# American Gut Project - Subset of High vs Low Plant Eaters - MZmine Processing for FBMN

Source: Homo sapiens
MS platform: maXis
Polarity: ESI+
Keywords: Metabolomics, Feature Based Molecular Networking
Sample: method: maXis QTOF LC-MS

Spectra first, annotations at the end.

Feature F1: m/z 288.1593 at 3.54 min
moz 288.1575; rel 999; id C17H22NO3+ precursor / moz 286.1429; rel 32 / moz 202.0551; rel 28 / moz 201.0554; rel 69 / moz 173.0623; rel 30 / moz 171.0430; rel 25; id C11H7O2+ / moz 161.0585; rel 130; id C10H9O2+ / moz 149.0579; rel 21 / moz 147.0767; rel 23 / moz 135.0454; rel 202 / moz 131.0483; rel 314; id C9H7O+ / moz 116.0567; rel 24 / moz 115.0531; rel 57; id C9H7+ / moz 112.0751; rel 45; id C6H10NO+ / moz 103.0536; rel 103; id C8H7+ / moz 87.0476; rel 28 / moz 86.0964; rel 298; id C5H12N+ / moz 84.0800; rel 49; id C5H10N+
Feature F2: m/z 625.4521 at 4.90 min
moz 323.2549; rel 122 / moz 256.2350; rel 153 / moz 255.2318; rel 999; id C16H31O2+ / moz 133.0857; rel 50; id C6H13O3+ / moz 89.0593; rel 57; id C4H9O2+
Feature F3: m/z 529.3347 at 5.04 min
moz 529.3351; rel 999; id C26H50NaO9+ precursor / moz 527.3893; rel 6 / moz 485.3065; rel 12; id C24H46NaO8+ / moz 472.3374; rel 18 / moz 471.3296; rel 54; id C26H47O7+ / moz 320.1412; rel 13 / moz 319.1372; rel 110; id C14H23O8+ / moz 287.2722; rel 6; id C21H35+ / moz 275.1107; rel 28; id C12H19O7+ / moz 261.1302; rel 9; id C10H22NaO6+ / moz 255.2319; rel 13; id C16H31O2+ / moz 133.0834; rel 7
Feature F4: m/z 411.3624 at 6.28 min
moz 411.3607; rel 999; id C29H47O+ precursor / moz 393.3495; rel 289; id C29H45+ / moz 217.1966; rel 416 / moz 203.1791; rel 675; id C15H23+ / moz 191.1784; rel 351; id C14H23+ / moz 189.1614; rel 407 / moz 177.1639; rel 436; id C13H21+ / moz 175.1491; rel 428 / moz 161.1324; rel 307; id C12H17+ / moz 149.1324; rel 298; id C11H17+ / moz 135.1172; rel 672; id C10H15+ / moz 133.1010; rel 385; id C10H13+ / moz 121.1005; rel 387; id C9H13+ / moz 119.0856; rel 369; id C9H11+ / moz 109.1013; rel 681; id C8H13+ / moz 107.0861; rel 381; id C8H11+ / moz 95.0842; rel 658 / moz 81.0688; rel 335; id C6H9+
Feature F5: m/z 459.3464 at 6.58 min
moz 459.3445; rel 86; id C29H47O4+ precursor / moz 457.3524; rel 167 / moz 442.3431; rel 53 / moz 441.3353; rel 195; id C29H45O3+ / moz 414.3464; rel 100 / moz 413.3412; rel 360; id C28H45O2+ / moz 312.2986; rel 87 / moz 311.2943; rel 424; id C20H39O2+ / moz 205.1216; rel 137; id C13H17O2+ / moz 203.1064; rel 48; id C13H15O2+ / moz 189.0892; rel 58 / moz 177.0879; rel 47 / moz 175.1121; rel 58; id C12H15O+ / moz 166.0930; rel 84 / moz 165.0909; rel 999; id C10H13O2+ / moz 163.1115; rel 55; id C11H15O+ / moz 149.0956; rel 86; id C10H13O+ / moz 137.0952; rel 53; id C9H13O+
Feature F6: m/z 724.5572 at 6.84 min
moz 724.5578; rel 479; id C38H78NO11+ precursor / moz 339.3260; rel 32 / moz 256.2364; rel 162 / moz 255.2319; rel 999; id C16H31O2+ / moz 227.1997; rel 61; id C14H27O2+ / moz 199.1692; rel 81; id C12H23O2+ / moz 172.1411; rel 84 / moz 171.1378; rel 858; id C10H19O2+
Feature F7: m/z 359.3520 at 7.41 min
moz 357.3192; rel 81 / moz 357.2767; rel 104 / moz 292.3017; rel 67 / moz 183.2077; rel 59 / moz 179.1810; rel 77 / moz 169.1943; rel 55; id C12H25+ / moz 161.0919; rel 83 / moz 159.1205; rel 85 / moz 127.0745; rel 57 / moz 113.1307; rel 313 / moz 108.0703; rel 69 / moz 107.0694; rel 999; id C4H11O3+ / moz 99.1167; rel 77; id C7H15+ / moz 95.0850; rel 61; id C7H11+ / moz 89.0591; rel 733 / moz 85.1013; rel 339; id C6H13+ / moz 85.0833; rel 55 / moz 83.0850; rel 73; id C6H11+
Feature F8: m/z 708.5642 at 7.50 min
moz 708.5625; rel 390; id C38H78NO10+ precursor / moz 283.2635; rel 53 / moz 256.2349; rel 34 / moz 255.2312; rel 209; id C16H31O2+ / moz 228.2037; rel 117 / moz 227.2007; rel 999; id C14H27O2+ / moz 200.1736; rel 34 / moz 199.1696; rel 208 / moz 171.1379; rel 73; id C10H19O2+
Feature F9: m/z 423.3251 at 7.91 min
moz 423.3223; rel 162; id C29H43O2+ precursor / moz 421.3440; rel 82 / moz 231.1373; rel 87; id C15H19O2+ / moz 227.2007; rel 84; id C14H27O2+ / moz 219.1378; rel 73; id C14H19O2+ / moz 205.1205; rel 120 / moz 203.1789; rel 98; id C15H23+ / moz 166.0952; rel 96 / moz 165.0902; rel 999; id C10H13O2+ / moz 137.1318; rel 134; id C10H17+ / moz 135.1158; rel 84; id C10H15+ / moz 123.1194; rel 76 / moz 121.1004; rel 88; id C9H13+ / moz 109.0993; rel 135 / moz 107.0846; rel 112; id C8H11+ / moz 95.0855; rel 220; id C7H11+ / moz 93.0684; rel 89 / moz 81.0693; rel 244; id C6H9+
Feature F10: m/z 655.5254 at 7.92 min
moz 653.4858; rel 102 / moz 652.4855; rel 313 / moz 638.5178; rel 104 / moz 637.5190; rel 305 / moz 413.2980; rel 230 / moz 395.2957; rel 282 / moz 330.2625; rel 130; id C18H36NO4+ / moz 326.2683; rel 356; id C19H36NO3+ / moz 309.2578; rel 139; id C23H33+ / moz 308.2575; rel 999; id C19H34NO2+ / moz 280.2648; rel 268 / moz 251.2362; rel 261; id C17H31O+ / moz 233.2264; rel 144; id C17H29+ / moz 145.0601; rel 281; id C5H9N2O3+ / moz 135.1180; rel 125 / moz 121.1026; rel 82 / moz 106.0500; rel 344; id C3H8NO3+ / moz 95.0842; rel 84; id C7H11+
Feature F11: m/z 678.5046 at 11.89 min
moz 675.5496; rel 47 / moz 675.4636; rel 59 / moz 539.5012; rel 53 / moz 538.4966; rel 458 / moz 537.4875; rel 999; id C34H65O4+ / moz 537.4097; rel 62 / moz 313.2720; rel 47; id C19H37O3+ / moz 299.2627; rel 47 / moz 297.3607; rel 41 / moz 283.2699; rel 37 / moz 282.2837; rel 58 / moz 269.2697; rel 40 / moz 268.2602; rel 109 / moz 239.2425; rel 40 / moz 184.0705; rel 37 / moz 146.1084; rel 37 / moz 95.0849; rel 72; id C7H11+ / moz 85.1002; rel 45; id C6H13+

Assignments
F1 (288.1593): Likely formula C17H21NO3 ([M+H]+, ion C17H22NO3+).
Possible structures for C17H21NO3 [M+H]+ (probability): 5-(1,3-benzodioxol-5-yl)-1-piperidin-1-ylpent-4-en-1-one, O=C(CCC=Cc1ccc2c(c1)OCO2)N1CCCCC1 (in silico) (0.15); not listed (0.85)
F2 (625.4521): Composition C32H65O11+; not identified further.
F3 (529.3347): Likely formula C26H50O9 ([M+Na]+, ion C26H50NaO9+).
Possible structures for C26H50O9 [M+Na]+ (probability): CCCCCCCCCCCCCC(=O)OCCOCCOCCOCCOCCOCC(=O)O (in silico) (0.21); not listed (0.79)
F4 (411.3624): Composition C29H47O+; not identified further. Class: Prenol lipids.
F5 (459.3464): Composition C29H47O4+; not identified further.
F6 (724.5572): Likely formula C38H74O11 ([M+NH4]+, ion C38H78NO11+).
Possible structures for C38H74O11 [M+NH4]+ (probability): CCCCCCCCCCCCCC(=O)OCCOCCOCCOCCOCCOCCOCCOCCOC(=O)CCCCCCC (in silico) (0.18); CCCCCCCCCCCC(=O)OCCOCCOCCOCCOCCOCCOCCOCCOC(=O)CCCCCCCCC (0.04); not listed (0.78)
F7 (359.3520): Likely formula C22H46O3 ([M+H]+, ion C22H47O3+).
Possible structures for C22H46O3 [M+H]+ (probability): 2-(2-octadecoxyethoxy)ethanol, CCCCCCCCCCCCCCCCCCOCCOCCO (0.42); 2-[2-(16-methylheptadecoxy)ethoxy]ethanol, CC(C)CCCCCCCCCCCCCCCOCCOCCO (0.06); not listed (0.52)
F8 (708.5642): Likely formula C38H74O10 ([M+NH4]+, ion C38H78NO10+).
Possible structures for C38H74O10 [M+NH4]+ (probability): CCCCCCCCCCCC(=O)OCCOCCOCCOCCOCCOCCOCCOC(=O)CCCCCCCCCCC (0.48); not listed (0.52)
F9 (423.3251): Composition C29H43O2+; not identified further. Class: Prenol lipids.
Possible structures (probability): Vatiquinone, CC(C)=CCCC(C)=CCCC(C)=CCCC(C)(O)CCC1=C(C)C(=O)C(C)=C(C)C1=O as [M+H-H2O]+ (0.30); CC(C)=CCCC(C)=CC=CC(C)=CCCC1(C)CCc2c(C)c(O)c(C)c(C)c2O1 as [M+H]+ (0.10); not listed (0.60)
F10 (655.5254): Likely formula C37H70N2O7 ([M+H]+, ion C37H71N2O7+).
Possible structures for C37H70N2O7 [M+H]+ (probability): CC(C)CCCCCCCCCCCC(=O)OC(CCCCCCCCCCCC(C)C)CC(=O)NCC(=O)NC(CO)C(=O)O (0.45); NAGlySer 15:0/17:0, CCCCCCCCCCCCCCC(=O)OC(CCCCCCCC)CCCCCCCC(=O)NCC(=O)NC(CO)C(=O)O (0.07); not listed (0.48)
F11 (678.5046): phosphatidylethanolamine; PE 31:0; C36H72NO8P; [M+H]+.
